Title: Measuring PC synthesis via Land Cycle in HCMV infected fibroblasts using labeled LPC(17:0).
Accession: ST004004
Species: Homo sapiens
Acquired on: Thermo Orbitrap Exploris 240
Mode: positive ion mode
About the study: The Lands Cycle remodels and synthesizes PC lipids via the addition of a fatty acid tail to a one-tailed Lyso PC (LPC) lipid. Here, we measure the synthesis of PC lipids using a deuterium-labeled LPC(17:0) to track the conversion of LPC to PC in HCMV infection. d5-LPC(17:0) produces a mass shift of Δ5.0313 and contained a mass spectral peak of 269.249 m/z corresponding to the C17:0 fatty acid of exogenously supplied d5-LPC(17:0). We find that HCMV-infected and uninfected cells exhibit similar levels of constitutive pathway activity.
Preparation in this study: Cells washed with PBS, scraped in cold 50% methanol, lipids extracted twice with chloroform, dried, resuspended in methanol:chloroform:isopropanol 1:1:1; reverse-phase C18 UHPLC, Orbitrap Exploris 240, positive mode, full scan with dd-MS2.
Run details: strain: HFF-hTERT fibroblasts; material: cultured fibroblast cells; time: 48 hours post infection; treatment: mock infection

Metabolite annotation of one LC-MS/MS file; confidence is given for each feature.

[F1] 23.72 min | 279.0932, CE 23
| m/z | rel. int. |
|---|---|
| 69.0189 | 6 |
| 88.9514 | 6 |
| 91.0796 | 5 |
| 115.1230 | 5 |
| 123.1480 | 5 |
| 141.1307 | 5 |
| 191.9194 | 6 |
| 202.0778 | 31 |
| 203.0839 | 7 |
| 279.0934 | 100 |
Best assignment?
No confident match or formula.

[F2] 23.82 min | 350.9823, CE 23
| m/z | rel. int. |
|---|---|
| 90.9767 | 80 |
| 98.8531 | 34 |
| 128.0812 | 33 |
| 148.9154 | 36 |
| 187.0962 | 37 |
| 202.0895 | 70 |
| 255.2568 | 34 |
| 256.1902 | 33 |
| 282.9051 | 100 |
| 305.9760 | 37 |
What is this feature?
No confident match or formula.

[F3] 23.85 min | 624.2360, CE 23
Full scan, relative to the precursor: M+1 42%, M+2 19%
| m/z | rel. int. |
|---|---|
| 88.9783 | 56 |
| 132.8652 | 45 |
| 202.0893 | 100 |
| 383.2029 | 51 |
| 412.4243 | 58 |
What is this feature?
Not annotated.

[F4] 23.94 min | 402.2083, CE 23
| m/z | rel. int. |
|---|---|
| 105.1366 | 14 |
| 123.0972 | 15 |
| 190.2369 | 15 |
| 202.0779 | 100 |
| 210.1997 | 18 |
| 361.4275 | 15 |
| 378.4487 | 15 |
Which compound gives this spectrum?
No confident match or formula.

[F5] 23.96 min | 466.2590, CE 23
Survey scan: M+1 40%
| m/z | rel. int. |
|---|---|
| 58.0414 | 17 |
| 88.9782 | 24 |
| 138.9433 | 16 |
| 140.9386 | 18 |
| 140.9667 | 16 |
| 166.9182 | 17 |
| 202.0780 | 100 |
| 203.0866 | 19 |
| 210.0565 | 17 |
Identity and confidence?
No annotation.

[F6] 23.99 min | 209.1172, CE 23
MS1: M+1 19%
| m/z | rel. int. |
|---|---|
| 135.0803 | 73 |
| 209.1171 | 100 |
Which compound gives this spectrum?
Composition C12H17O3+; not identified further. Confidence 0.99.
Chance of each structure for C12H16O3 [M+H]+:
- 10% ethyl 2-(4-methoxyphenyl)propanoate, CCOC(=O)C(C)c1ccc(OC)cc1
- 90% none of these
Peaks:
- m/z 135.0803 C9H11O+
- m/z 209.1171 C12H17O3+ (precursor)

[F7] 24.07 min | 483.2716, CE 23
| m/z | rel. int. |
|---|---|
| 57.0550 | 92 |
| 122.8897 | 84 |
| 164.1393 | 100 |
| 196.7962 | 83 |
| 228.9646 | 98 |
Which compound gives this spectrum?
Not annotated.

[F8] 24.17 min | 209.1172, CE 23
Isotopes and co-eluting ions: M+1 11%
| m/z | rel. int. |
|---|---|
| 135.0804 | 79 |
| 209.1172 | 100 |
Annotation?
Composition C12H17O3+; not identified further. Confidence 0.99.
Chance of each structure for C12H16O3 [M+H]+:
- 10% ethyl 2-(4-methoxyphenyl)propanoate, CCOC(=O)C(C)c1ccc(OC)cc1
- 90% none of these
Peaks:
- m/z 135.0804 C9H11O+
- m/z 209.1172 C12H17O3+ (precursor)

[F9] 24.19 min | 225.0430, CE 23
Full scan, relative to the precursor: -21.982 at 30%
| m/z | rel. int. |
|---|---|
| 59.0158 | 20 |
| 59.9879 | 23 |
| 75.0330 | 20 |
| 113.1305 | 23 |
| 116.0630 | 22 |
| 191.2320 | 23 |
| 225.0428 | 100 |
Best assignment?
No annotation.

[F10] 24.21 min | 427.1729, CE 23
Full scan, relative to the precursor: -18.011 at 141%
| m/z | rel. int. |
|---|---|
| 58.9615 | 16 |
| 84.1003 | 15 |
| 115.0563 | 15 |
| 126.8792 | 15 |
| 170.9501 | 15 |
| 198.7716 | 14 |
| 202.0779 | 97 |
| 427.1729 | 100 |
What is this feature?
Not annotated.

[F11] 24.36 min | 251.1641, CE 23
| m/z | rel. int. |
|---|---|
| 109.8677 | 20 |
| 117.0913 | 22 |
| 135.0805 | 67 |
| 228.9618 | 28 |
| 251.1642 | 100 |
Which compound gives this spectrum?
Composition C15H23O3+; not identified further. Confidence 0.97.
Peaks:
- m/z 117.0913 C6H13O2+
- m/z 135.0805 C9H11O+
- m/z 251.1642 C15H23O3+ (precursor)

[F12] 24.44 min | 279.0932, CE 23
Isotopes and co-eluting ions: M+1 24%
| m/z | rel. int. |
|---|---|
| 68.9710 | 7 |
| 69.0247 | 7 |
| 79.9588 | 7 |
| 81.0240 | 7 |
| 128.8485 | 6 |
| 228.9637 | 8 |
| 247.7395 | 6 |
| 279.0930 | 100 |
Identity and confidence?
No confident match or formula.

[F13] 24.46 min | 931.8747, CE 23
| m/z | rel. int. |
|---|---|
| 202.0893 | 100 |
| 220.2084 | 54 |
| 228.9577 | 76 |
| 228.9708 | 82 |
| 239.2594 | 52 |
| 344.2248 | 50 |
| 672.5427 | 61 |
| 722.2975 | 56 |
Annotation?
No confident match or formula.

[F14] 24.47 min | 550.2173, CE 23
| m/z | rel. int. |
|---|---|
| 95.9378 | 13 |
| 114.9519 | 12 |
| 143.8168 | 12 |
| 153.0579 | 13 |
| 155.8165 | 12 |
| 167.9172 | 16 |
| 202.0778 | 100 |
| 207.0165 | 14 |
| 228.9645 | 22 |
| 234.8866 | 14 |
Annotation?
Unknown.

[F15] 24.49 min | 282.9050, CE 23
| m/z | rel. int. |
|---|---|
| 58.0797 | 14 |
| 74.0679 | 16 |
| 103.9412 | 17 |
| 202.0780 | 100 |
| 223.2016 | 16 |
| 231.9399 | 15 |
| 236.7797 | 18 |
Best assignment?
No confident match or formula.

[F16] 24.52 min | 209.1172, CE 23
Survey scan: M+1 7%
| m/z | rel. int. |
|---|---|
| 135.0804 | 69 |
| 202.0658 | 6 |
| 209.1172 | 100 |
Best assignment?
Composition C12H17O3+; not identified further. Confidence 0.95.
Chance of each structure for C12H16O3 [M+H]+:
- 13% ethyl 2-(4-methoxyphenyl)propanoate, CCOC(=O)C(C)c1ccc(OC)cc1
- 87% none of these
Peaks:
- m/z 135.0804 C9H11O+
- m/z 209.1172 C12H17O3+ (precursor)

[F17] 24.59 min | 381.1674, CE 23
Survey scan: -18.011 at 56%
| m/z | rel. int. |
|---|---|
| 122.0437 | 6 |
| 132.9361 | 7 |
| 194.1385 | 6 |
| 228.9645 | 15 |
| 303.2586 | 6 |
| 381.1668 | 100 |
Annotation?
Unknown.

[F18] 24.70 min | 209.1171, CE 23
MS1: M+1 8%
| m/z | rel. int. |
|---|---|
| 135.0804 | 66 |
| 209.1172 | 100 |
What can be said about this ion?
Composition C12H17O3+; not identified further. Confidence 0.99.
Peaks:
- m/z 135.0804 C9H11O+
- m/z 209.1172 C12H17O3+ (precursor)

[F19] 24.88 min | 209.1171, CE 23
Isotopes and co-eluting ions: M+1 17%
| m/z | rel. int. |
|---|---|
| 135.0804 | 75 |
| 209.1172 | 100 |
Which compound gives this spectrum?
Composition C12H17O3+; not identified further. Confidence 0.99.
Peaks:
- m/z 135.0804 C9H11O+
- m/z 209.1172 C12H17O3+ (precursor)

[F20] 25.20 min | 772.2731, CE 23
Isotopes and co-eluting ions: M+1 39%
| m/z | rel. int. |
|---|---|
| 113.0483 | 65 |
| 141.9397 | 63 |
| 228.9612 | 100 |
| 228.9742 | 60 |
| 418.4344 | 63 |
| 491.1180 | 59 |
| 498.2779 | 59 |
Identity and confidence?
No annotation.
